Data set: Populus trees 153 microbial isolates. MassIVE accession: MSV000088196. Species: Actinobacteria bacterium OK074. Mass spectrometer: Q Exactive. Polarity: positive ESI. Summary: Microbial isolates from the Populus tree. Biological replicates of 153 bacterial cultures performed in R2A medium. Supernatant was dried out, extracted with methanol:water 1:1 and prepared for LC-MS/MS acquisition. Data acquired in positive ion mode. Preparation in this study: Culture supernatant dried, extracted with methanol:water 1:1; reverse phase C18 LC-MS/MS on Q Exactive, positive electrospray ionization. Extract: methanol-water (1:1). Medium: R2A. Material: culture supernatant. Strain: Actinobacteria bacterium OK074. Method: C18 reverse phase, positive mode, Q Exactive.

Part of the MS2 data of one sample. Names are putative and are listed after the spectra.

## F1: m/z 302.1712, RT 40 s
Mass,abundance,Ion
116.0707,3.1,
128.1071,7.6,C7H14NO+
132.0657,100.0,C5H10NO3+
133.0690,3.8,
143.1181,38.7,C7H15N2O+
171.1130,6.6,C8H15N2O2+
185.1650,19.8,C10H21N2O+
203.1392,2.3,
211.1079,4.3,C10H15N2O3+ (loss of C3H9NO2)
213.1600,3.7,
243.1342,2.5,
256.0970,10.1,
284.0919,5.4,
## F2: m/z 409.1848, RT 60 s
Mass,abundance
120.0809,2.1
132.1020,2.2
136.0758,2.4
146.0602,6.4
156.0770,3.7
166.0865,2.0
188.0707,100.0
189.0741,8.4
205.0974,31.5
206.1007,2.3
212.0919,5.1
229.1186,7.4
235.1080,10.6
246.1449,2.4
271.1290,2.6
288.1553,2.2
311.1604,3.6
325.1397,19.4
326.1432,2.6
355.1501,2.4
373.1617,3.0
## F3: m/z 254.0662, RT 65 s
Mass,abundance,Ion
120.0809,4.7,
166.0865,11.7,C9H12NO2+ (loss of C2O4)
180.0657,4.2,C9H10NO3+ (loss of C2H2O3)
207.1130,3.5,
208.0606,24.9,C10H10NO4+ (loss of CH2O2)
236.0556,100.0,C11H10NO5+ (loss of H2O)
237.0590,6.7,
## F4: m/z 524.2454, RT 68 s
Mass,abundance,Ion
148.0605,25.0,C5H10NO4+
187.1443,59.6,C9H19N2O2+
211.1445,24.2,C11H19N2O2+
215.1394,35.8,C10H19N2O3+
229.1551,88.0,C11H21N2O3+
231.0979,26.3,C9H15N2O5+
239.1392,27.5,C12H19N2O3+
243.1341,43.4,C11H19N2O4+
257.1497,30.7,C12H21N2O4+
261.1448,52.1,C11H21N2O5+
263.1392,36.3,C14H19N2O3+
265.0822,24.3,C12H13N2O5+
277.0822,36.7,C13H13N2O5+
281.1134,22.9,C13H17N2O5+
295.0928,50.3,
309.1082,43.0,
311.1239,30.8,
339.1191,33.7,
396.1776,28.1,C18H26N3O7+
426.1870,21.1,C19H28N3O8+ (loss of C2H10O4)
440.2028,100.0,C20H30N3O8+ (loss of CH8O4)
470.2132,24.7,C21H32N3O9+ (loss of 3 H2O)
## F5: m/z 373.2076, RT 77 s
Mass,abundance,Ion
116.0707,7.2,C5H10NO2+
129.1024,9.6,
130.0864,7.2,C6H12NO2+
132.1020,6.9,C6H14NO2+
143.1180,6.2,C7H15N2O+
147.1129,16.9,C6H15N2O2+
154.0864,9.4,C8H12NO2+
157.0974,28.2,C7H13N2O2+
171.0766,19.9,C7H11N2O3+
180.0657,7.9,C9H10NO3+
185.0923,34.4,C8H13N2O3+
189.1236,12.7,C8H17N2O3+
197.0924,7.5,C9H13N2O3+
229.1550,10.1,C11H21N2O3+
230.1392,7.2,C11H20NO4+
242.1136,8.2,C10H16N3O4+
260.1971,16.5,C12H26N3O3+
302.1714,100.0,C13H24N3O5+ (loss of C3H5NO)
303.1751,7.5,
307.1656,13.4,
355.1850,9.5,
373.2087,30.1,C16H29N4O6+ precursor
## F6: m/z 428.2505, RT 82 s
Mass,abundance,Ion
127.0867,7.4,C6H11N2O+
129.1023,16.6,
155.0816,14.9,C7H11N2O2+
157.0973,2.6,
169.1337,72.8,C9H17N2O+
170.1368,3.6,
175.1077,6.5,C7H15N2O3+
197.1286,45.4,C10H17N2O2+
211.1443,3.5,
215.1391,3.4,
226.1553,8.9,C11H20N3O2+
254.1501,51.0,C12H20N3O3+
255.1534,3.8,
272.1607,100.0,C12H22N3O4+
273.1644,7.7,
295.1288,2.7,
325.2236,39.7,C16H29N4O3+
326.2270,5.0,
329.1822,28.5,C14H25N4O5+ (loss of C5H9NO)
353.2188,15.2,C17H29N4O4+ (loss of C2H5NO2)
365.0439,3.3,
428.2503,18.1,C19H34N5O6+ precursor
## F7: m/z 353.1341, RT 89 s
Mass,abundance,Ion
120.0809,7.1,
128.0320,2.5,
138.0550,2.5,
141.0659,5.6,C6H9N2O2+
144.1021,2.1,
159.0766,6.9,C6H11N2O3+
166.0864,7.7,C9H12NO2+
178.0500,3.1,
182.0450,10.4,C8H8NO4+
187.0714,4.5,C7H11N2O4+
222.0399,100.0,C10H8NO5+
223.0434,4.7,
239.1007,2.2,
263.1392,12.1,C14H19N2O3+ (loss of C2H2O4)
309.1447,20.0,C15H21N2O5+ (loss of CO2)
353.1343,38.5,C16H21N2O7+ precursor
## F8: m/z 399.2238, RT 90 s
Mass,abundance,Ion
116.0707,24.9,C5H10NO2+
129.1023,5.4,
130.0863,3.3,
143.0817,2.3,
164.1073,2.9,
171.0766,15.5,C7H11N2O3+
173.0922,32.6,C7H13N2O3+
182.1177,3.8,
199.1442,12.2,C10H19N2O2+
225.1236,8.2,C11H17N2O3+
227.1392,19.8,C11H19N2O3+
243.1343,8.6,C11H19N2O4+
256.1298,2.8,
284.1608,6.0,C13H22N3O4+
286.1399,100.0,C12H20N3O5+
287.1435,7.0,
296.1240,3.2,
310.1760,6.1,C15H24N3O4+ (loss of C3H7NO2)
338.2077,5.4,C17H28N3O4+ (loss of CH3NO2)
356.1826,3.1,
356.2178,7.4,C17H30N3O5+ (loss of HNCO)
399.2233,32.1,C18H31N4O6+ precursor
## F9: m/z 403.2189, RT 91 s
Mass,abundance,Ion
110.0714,11.6,C5H8N3+
116.0706,16.1,C5H10NO2+
129.1023,27.1,
132.1018,14.4,C6H14NO2+
143.1180,34.5,C7H15N2O+
157.0973,10.7,C7H13N2O2+
171.0767,26.3,C7H11N2O3+
171.1131,20.9,C8H15N2O2+
175.1078,28.2,C7H15N2O3+
187.1078,39.3,C8H15N2O3+
189.1234,38.0,C8H17N2O3+
201.1234,56.9,C9H17N2O3+
214.1186,18.6,C9H16N3O3+
215.1028,45.0,C9H15N2O4+
229.1183,34.7,C10H17N2O4+
229.1549,14.3,C11H21N2O3+
288.2035,15.0,
299.2077,11.5,C14H27N4O3+
302.1711,100.0,C13H24N3O5+
334.0566,14.2,
358.1292,11.6,
403.2177,43.2,C17H31N4O7+ precursor
## F10: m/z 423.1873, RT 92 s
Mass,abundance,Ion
120.0808,12.8,
136.0758,13.3,C8H10NO+
143.0816,6.4,C6H11N2O2+
166.0864,26.4,C9H12NO2+
171.0765,32.4,C7H11N2O3+
173.0922,66.0,C7H13N2O3+
177.1024,13.3,C10H13N2O+
201.0870,70.5,C8H13N2O4+
213.1236,9.0,C10H17N2O3+
223.1079,36.5,C11H15N2O3+
240.0979,19.6,C10H14N3O4+
243.1342,6.4,C11H19N2O4+
245.1498,8.0,C11H21N2O4+
249.1599,18.2,C14H21N2O2+
258.1086,31.2,C10H16N3O5+
276.1190,7.3,C10H18N3O6+
336.1555,100.0,C16H22N3O5+ (loss of C3H5NO2)
337.1587,12.4,
339.1553,16.5,C16H23N2O6+ (loss of C3H4N2O)
377.1823,6.6,C18H25N4O5+ (loss of CH2O2)
405.1773,9.8,C19H25N4O6+ (loss of H2O)
423.1879,32.3,C19H27N4O7+ precursor
## F11: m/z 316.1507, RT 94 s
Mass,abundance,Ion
110.0237,5.2,C5H4NO2+
116.0707,100.0,C5H10NO2+
132.1020,6.8,C6H14NO2+
140.0343,21.9,C6H6NO3+
146.0602,3.6,
157.0609,6.0,C6H9N2O3+
166.0864,52.1,C9H12NO2+
167.0897,3.8,
169.1335,3.3,
170.1369,3.6,
173.1286,69.1,C8H17N2O2+
174.1320,3.4,
185.0558,9.0,C7H9N2O4+
187.1079,3.7,
199.1807,3.7,
201.1234,13.3,C9H17N2O3+
211.1079,4.0,C10H15N2O3+
212.0918,70.0,C10H14NO4+
213.0953,5.5,
253.1184,9.7,C12H17N2O4+ (loss of CH5NO2)
257.1132,3.1,
299.1240,8.3,C13H19N2O6+ (loss of NH3)
## F12: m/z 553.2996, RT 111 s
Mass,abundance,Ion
110.0714,3.3,
116.0707,7.4,C5H10NO2+
127.0866,2.9,
129.1023,3.6,
136.0759,3.7,
155.0817,6.2,C7H11N2O2+
171.0766,4.5,C7H11N2O3+
173.0922,6.6,C7H13N2O3+
197.1286,4.7,C10H17N2O2+
229.1189,6.0,
229.1551,3.5,
268.1296,5.4,C12H18N3O4+
268.1659,4.8,C13H22N3O3+
286.1401,28.7,C12H20N3O5+
325.1516,4.1,C14H21N4O5+
383.1930,100.0,C17H27N4O6+
384.1963,9.7,
438.2352,4.0,
440.2143,11.3,C19H30N5O7+
470.1922,6.9,
517.2399,8.2,
553.2992,6.3,C25H41N6O8+ precursor
## F13: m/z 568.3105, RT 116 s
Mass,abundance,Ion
110.0713,12.5,C5H8N3+
116.0707,10.5,C5H10NO2+
127.0867,32.1,C6H11N2O+
155.0817,41.2,C7H11N2O2+
183.1493,33.2,C10H19N2O+
208.1082,9.6,C10H14N3O2+
211.1443,40.8,C11H19N2O2+
212.1027,10.0,C9H14N3O3+
226.1188,21.5,C10H16N3O3+
240.1710,14.1,C12H22N3O2+
268.1657,40.9,C13H22N3O3+
283.1405,19.5,C12H19N4O4+
286.1764,100.0,C13H24N3O4+
343.1980,47.8,C15H27N4O5+
351.2033,18.7,C17H27N4O4+
380.1938,11.7,C17H26N5O5+
465.2825,37.2,C22H37N6O5+
466.2860,9.4,
475.2675,9.4,C23H35N6O5+ (loss of C2H7NO3)
493.2773,56.7,C23H37N6O6+ (loss of C2H5NO2)
494.2799,9.9,
568.3093,68.5,C25H42N7O8+ precursor
## F14: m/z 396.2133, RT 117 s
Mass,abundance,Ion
110.0714,12.4,C5H8N3+
116.0707,59.5,C5H10NO2+
120.0809,14.6,
128.1069,11.8,C7H14NO+
129.1024,18.6,
136.0759,17.5,C8H10NO+
141.1021,9.4,C7H13N2O+
142.1228,39.8,C8H16NO+
169.0973,21.9,C8H13N2O2+
169.1337,10.0,C9H17N2O+
182.0814,38.6,C9H12NO3+
187.1075,10.3,C8H15N2O3+
187.1442,100.0,C9H19N2O2+
211.1443,15.3,C11H19N2O2+
213.1236,9.6,C10H17N2O3+
215.1393,56.4,C10H19N2O3+
237.1237,57.7,C12H17N2O3+
251.1391,8.1,C13H19N2O3+
265.1187,14.2,C13H17N2O4+
282.1810,10.0,C14H24N3O3+
283.1289,74.2,C13H19N2O5+
284.1605,18.2,C13H22N3O4+
## F15: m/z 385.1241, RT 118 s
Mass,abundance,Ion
110.0714,3.4,
116.0708,5.7,C5H10NO2+
120.0809,2.7,
129.1022,4.0,
148.0606,2.2,
166.0865,26.7,C9H12NO2+
171.1130,3.6,
210.0763,100.0,C10H12NO4+
211.0796,5.4,
225.0872,2.5,
245.1135,3.2,
269.1129,2.2,
295.1292,3.5,
315.0639,5.3,
316.0668,2.7,
339.1190,3.9,
341.1348,25.0,C15H21N2O7+ (loss of CO2)
385.1226,2.1,C16H21N2O9+ precursor
## F16: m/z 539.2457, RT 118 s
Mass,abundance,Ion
110.0713,6.1,
112.0758,35.3,C6H10NO+
116.0708,5.5,C5H10NO2+
120.0810,3.7,
127.0389,5.1,C6H7O3+
129.1024,7.3,
136.0757,6.1,C8H10NO+
156.0769,4.0,
196.0969,9.3,C10H14NO3+
211.1445,3.4,
215.1393,54.1,C10H19N2O3+
224.0918,6.2,C11H14NO4+
257.1498,100.0,C12H21N2O4+
258.1535,6.4,
293.1498,8.6,C15H21N2O4+
323.1603,10.4,
341.1710,57.3,C16H25N2O6+
342.1745,6.6,
359.1822,3.5,
503.2240,63.0,C22H35N2O11+ (loss of 2 H2O)
504.2265,8.3,
521.2341,5.6,C22H37N2O12+ (loss of H2O)
## F17: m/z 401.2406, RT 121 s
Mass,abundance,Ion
110.0714,9.0,C5H8N3+
116.0707,37.2,C5H10NO2+
129.1023,15.7,
130.0864,6.5,C6H12NO2+
132.0656,100.0,C5H10NO3+
132.1019,12.0,C6H14NO2+
143.1180,7.6,C7H15N2O+
157.0973,16.2,C7H13N2O2+
171.0763,8.8,C7H11N2O3+
175.1190,17.3,C6H15N4O2+
199.1444,8.3,C10H19N2O2+
225.1601,17.3,C12H21N2O2+
227.1393,9.0,C11H19N2O3+
229.1547,14.1,C11H21N2O3+
245.1499,14.6,C11H21N2O4+
270.1088,6.6,C11H16N3O5+
270.1818,18.1,C13H24N3O3+
288.1556,53.7,C12H22N3O5+
288.2025,12.0,
289.1498,19.4,
337.1879,19.7,C16H25N4O4+ (loss of C2H8O2)
401.2391,10.0,C18H33N4O6+ precursor
## F18: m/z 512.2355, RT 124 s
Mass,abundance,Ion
110.0714,35.4,C5H8N3+
116.0707,8.9,C5H10NO2+
129.1025,4.4,
155.0817,7.5,C7H11N2O2+
156.0769,4.8,C6H10N3O2+
213.1233,7.3,C10H17N2O3+
214.1271,4.4,
223.1554,4.0,C11H19N4O+
224.1033,35.0,C10H14N3O3+
229.1549,19.1,C11H21N2O3+
234.0875,22.0,C11H12N3O3+
251.1507,5.8,C12H19N4O2+
252.0981,100.0,C11H14N3O4+
253.1020,6.4,
261.1449,4.1,C11H21N2O5+
283.1406,4.2,C12H19N4O4+
286.1767,6.1,C13H24N3O4+
347.1717,7.7,C17H23N4O4+
365.1827,13.2,C17H25N4O5+
468.2939,5.2,
494.2236,7.2,C22H32N5O8+ (loss of H2O)
512.2359,9.5,C22H34N5O9+ precursor
## F19: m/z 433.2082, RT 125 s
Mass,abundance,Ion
110.0713,3.2,
116.0707,31.9,C5H10NO2+
120.0809,20.9,
129.1024,6.4,
132.1019,3.1,
171.0765,21.3,C7H11N2O3+
173.0922,46.2,C7H13N2O3+
213.1237,4.8,C10H17N2O3+
233.1287,28.9,C13H17N2O2+
243.1337,3.4,
256.1184,3.2,
261.1237,29.9,C14H17N2O3+
286.1400,100.0,C12H20N3O5+
287.1440,7.5,
296.1239,4.9,C13H18N3O5+
318.1452,10.7,C16H20N3O4+
320.1281,5.1,C20H18NO3+
330.1443,3.6,
336.1554,2.8,
390.2390,2.9,
415.1980,3.5,
433.2085,32.6,C21H29N4O6+ precursor
## F20: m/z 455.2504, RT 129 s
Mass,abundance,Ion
116.0707,12.6,C5H10NO2+
126.0551,8.6,C6H8NO2+
129.1023,6.5,
136.0758,8.1,C8H10NO+
148.0757,5.9,C9H10NO+
195.1130,9.2,C10H15N2O2+
197.1284,6.7,C10H17N2O2+
199.1078,12.1,C9H15N2O3+
211.1440,5.1,C11H19N2O2+
217.1337,12.9,C13H17N2O+
227.1028,50.5,C10H15N2O4+
229.1549,4.1,C11H21N2O3+
243.1341,15.1,C11H19N2O4+
245.1142,5.1,C10H17N2O5+
245.1279,5.3,C14H17N2O2+
273.1233,4.1,
324.1558,9.6,C15H22N3O5+
340.1868,8.3,C16H26N3O5+
342.1662,35.3,C15H24N3O6+
358.1976,60.2,C16H28N3O6+ (loss of C5H7NO)
359.2010,4.8,
455.2503,100.0,C21H35N4O7+ precursor

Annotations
F1 (302.1712): C13H24N3O5+; most likely C13H23N3O5 as [M+H]+. No structure assigned.
Chance of each structure for C13H23N3O5 [M+H]+: CC(C)CC(NC(=O)CN)C(=O)N1CC(O)CC1C(=O)O 10%; CCC(C)C(NC(=O)CN)C(=O)N1CC(O)CC1C(=O)O (in silico) 5%; other 85%
F2 (409.1848): Unknown.
F3 (254.0662): C11H12NO6+; most likely C11H11NO6 as [M+H]+. No structure assigned. (p = 0.89)
F4 (524.2454): C21H38N3O12+; most likely C21H37N3O12 as [M+H]+. No structure assigned. (p = 0.91)
F5 (373.2076): C16H29N4O6+; most likely C16H28N4O6 as [M+H]+. No structure assigned. Likely class: Carboxylic acids and derivatives.
F6 (428.2505): C19H34N5O6+; most likely C19H33N5O6 as [M+H]+. No structure assigned. (p = 0.99).
Chance of each structure for C19H33N5O6 [M+H]+: CC(C)C(N)C(=O)NCC(=O)N1CCCC1C(=O)NC(C(=O)NCC(=O)O)C(C)C (in silico) 16%; CC(C)C(N)C(=O)N1CCCC1C(=O)NCC(=O)NC(C(=O)NCC(=O)O)C(C)C 5%; other 79%
F7 (353.1341): C16H21N2O7+; most likely C16H20N2O7 as [M+H]+. No structure assigned. (p = 0.85)
F8 (399.2238): C18H31N4O6+; most likely C18H30N4O6 as [M+H]+. No structure assigned. (p = 0.97)
F9 (403.2189): C17H31N4O7+; most likely C17H30N4O7 as [M+H]+. No structure assigned.
F10 (423.1873): C19H27N4O7+; most likely C19H26N4O7 as [M+H]+. No structure assigned. (p = 0.98)
F11 (316.1507): C13H22N3O6+; most likely C13H21N3O6 as [M+H]+. No structure assigned. (p = 0.96)
F12 (553.2996): C25H41N6O8+; most likely C25H40N6O8 as [M+H]+. No structure assigned. (p = 0.97)
F13 (568.3105): C25H42N7O8+; most likely C25H41N7O8 as [M+H]+. No structure assigned. (p = 0.97)
F14 (396.2133): The ion is C19H30N3O6+. (p = 1.00)
F15 (385.1241): C16H21N2O9+; most likely C16H20N2O9 as [M+H]+. No structure assigned.
F16 (539.2457): C22H39N2O13+; most likely C22H38N2O13 as [M+H]+. No structure assigned.
F17 (401.2406): C18H33N4O6+; most likely C18H32N4O6 as [M+H]+. No structure assigned.
F18 (512.2355): C22H34N5O9+; most likely C22H33N5O9 as [M+H]+. No structure assigned. Likely class: Polypeptides. (p = 0.96)
F19 (433.2082): C21H29N4O6+; most likely C21H28N4O6 as [M+H]+. No structure assigned. (p = 0.95).
Chance of each structure for C21H28N4O6 [M+H]+: NC(Cc1ccccc1)C(=O)N1CC(O)CC1C(=O)NCC(=O)N1CCCC1C(=O)O (in silico) 22%; other 78%
F20 (455.2504): C21H35N4O7+; most likely C21H34N4O7 as [M+H]+. No structure assigned. Likely class: Polypeptides.
